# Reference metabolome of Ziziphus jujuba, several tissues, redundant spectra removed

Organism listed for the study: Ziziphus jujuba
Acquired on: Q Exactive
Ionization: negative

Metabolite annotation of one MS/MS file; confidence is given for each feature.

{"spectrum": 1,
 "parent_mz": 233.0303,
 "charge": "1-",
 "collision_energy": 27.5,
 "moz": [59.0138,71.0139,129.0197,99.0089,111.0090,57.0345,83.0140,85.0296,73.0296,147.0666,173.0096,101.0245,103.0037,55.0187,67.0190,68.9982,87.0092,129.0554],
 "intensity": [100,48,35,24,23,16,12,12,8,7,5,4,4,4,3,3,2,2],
 "ann": ["C2H3O2- (C6H6O6 lost)","C3H3O2- (C5H6O6 lost)","C5H5O4- (C3H4O4 lost)","C4H3O3- (C4H6O5 lost)","C5H3O3- (C3H6O5 lost)","C3H5O- (C5H4O7 lost)","C4H3O2- (C4H6O6 lost)","C4H5O2- (C4H4O6 lost)","C3H5O2- (C5H4O6 lost)","","C6H5O6- (C2H4O2 lost)","","","","","","",""]}
ID: Likely formula C8H10O8 ([M-H]-, ion C8H9O8-).

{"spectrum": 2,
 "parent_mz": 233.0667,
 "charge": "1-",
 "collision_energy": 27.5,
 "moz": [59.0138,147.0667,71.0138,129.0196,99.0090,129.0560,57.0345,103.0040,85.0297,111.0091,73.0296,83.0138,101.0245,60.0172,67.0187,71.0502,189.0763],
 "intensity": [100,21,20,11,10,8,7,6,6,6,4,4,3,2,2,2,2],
 "ann": ["C2H3O2- (C7H10O5 lost)","C6H11O4- (C3H2O3 lost)","C3H3O2- (C6H10O5 lost)","C5H5O4- (C4H8O3 lost)","C4H3O3- (C5H10O4 lost)","C6H9O3- (C3H4O4 lost)","C3H5O- (C6H8O6 lost)","C3H3O4- (C6H10O3 lost)","C4H5O2- (C5H8O5 lost)","C5H3O3- (C4H10O4 lost)","C3H5O2- (C6H8O5 lost)","","","","","",""]}
ID: Composition C9H13O7-; not identified further.

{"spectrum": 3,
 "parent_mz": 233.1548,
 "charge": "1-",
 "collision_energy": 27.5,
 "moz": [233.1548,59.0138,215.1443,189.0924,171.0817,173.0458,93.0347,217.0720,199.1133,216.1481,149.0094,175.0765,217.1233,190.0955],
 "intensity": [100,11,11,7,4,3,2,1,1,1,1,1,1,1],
 "ann": ["C15H21O2- precursor","C2H3O2- (C13H18 lost)","C15H19O- (H2O lost)","C12H13O2- (C3H8 lost)","C12H11O- (C3H10O lost)","","C6H5O- (C9H16O lost)","","C14H15O- (CH6O lost)","","","C11H11O2- (C4H10 lost)","C14H17O2- (CH4 lost)",""]}
ID: Composition C15H21O2-; not identified further.

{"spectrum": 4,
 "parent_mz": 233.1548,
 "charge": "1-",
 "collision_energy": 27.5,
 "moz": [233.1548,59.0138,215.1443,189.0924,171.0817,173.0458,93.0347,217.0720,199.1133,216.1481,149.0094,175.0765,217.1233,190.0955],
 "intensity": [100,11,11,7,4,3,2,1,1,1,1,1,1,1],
 "ann": ["C15H21O2- precursor","C2H3O2- (C13H18 lost)","C15H19O- (H2O lost)","C12H13O2- (C3H8 lost)","C12H11O- (C3H10O lost)","","C6H5O- (C9H16O lost)","","C14H15O- (CH6O lost)","","","C11H11O2- (C4H10 lost)","C14H17O2- (CH4 lost)",""]}
ID: Composition C15H21O2-; not identified further.

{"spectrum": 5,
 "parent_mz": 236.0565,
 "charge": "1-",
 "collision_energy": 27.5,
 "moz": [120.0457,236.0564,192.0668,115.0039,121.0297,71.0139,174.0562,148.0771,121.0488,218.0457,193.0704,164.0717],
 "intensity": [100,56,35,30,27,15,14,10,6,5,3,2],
 "ann": ["C7H6NO- (C4H4O4 lost)","C11H10NO5- precursor","C10H10NO3- (CO2 lost)","C4H3O4- (C7H7NO lost)","C7H5O2- (C4H5NO3 lost)","C3H3O2- (C8H7NO3 lost)","C10H8NO2- (CH2O3 lost)","C9H10NO- (C2O4 lost)","","C11H8NO4- (H2O lost)","",""]}
ID: Composition C11H10NO5-; not identified further.

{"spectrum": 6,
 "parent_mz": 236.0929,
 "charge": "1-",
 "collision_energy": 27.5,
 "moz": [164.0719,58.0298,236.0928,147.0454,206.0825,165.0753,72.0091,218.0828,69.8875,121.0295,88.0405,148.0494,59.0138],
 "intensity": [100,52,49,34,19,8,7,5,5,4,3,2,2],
 "ann": ["C9H10NO2- (C3H4O2 lost)","C2H4NO- (C10H10O3 lost)","C12H14NO4- precursor","C9H7O2- (C3H7NO2 lost)","C11H12NO3- (CH2O lost)","","C2H2NO2- (C10H12O2 lost)","C12H12NO3- (H2O lost)","","","","",""]}
ID: Likely formula C12H15NO4 ([M-H]-, ion C12H14NO4-). Likely class: Carboxylic acids and derivatives.
Candidates for C12H15NO4 [M-H]-, with the chance of each: 2-(2-carboxyethylamino)-3-phenylpropanoic acid, O=C(O)CCNC(Cc1ccccc1)C(=O)O (in silico) (15%); 3-hydroxypropionyl phenylalanine, O=C(CCO)NC(Cc1ccccc1)C(=O)O (4%); none of these (81%)

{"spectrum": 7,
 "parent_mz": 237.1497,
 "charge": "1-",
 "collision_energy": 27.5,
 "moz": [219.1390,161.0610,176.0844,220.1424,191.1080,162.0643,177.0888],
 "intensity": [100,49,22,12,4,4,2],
 "ann": ["C14H19O2- (H2O lost)","","C11H12O2-•","","","",""]}
ID: Composition C14H21O3-; not identified further.

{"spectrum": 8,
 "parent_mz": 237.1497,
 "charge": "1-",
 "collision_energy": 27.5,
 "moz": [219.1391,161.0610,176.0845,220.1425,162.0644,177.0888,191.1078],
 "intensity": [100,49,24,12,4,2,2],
 "ann": ["C14H19O2- (H2O lost)","","C11H12O2-•","","","",""]}
ID: Composition C14H21O3-; not identified further.
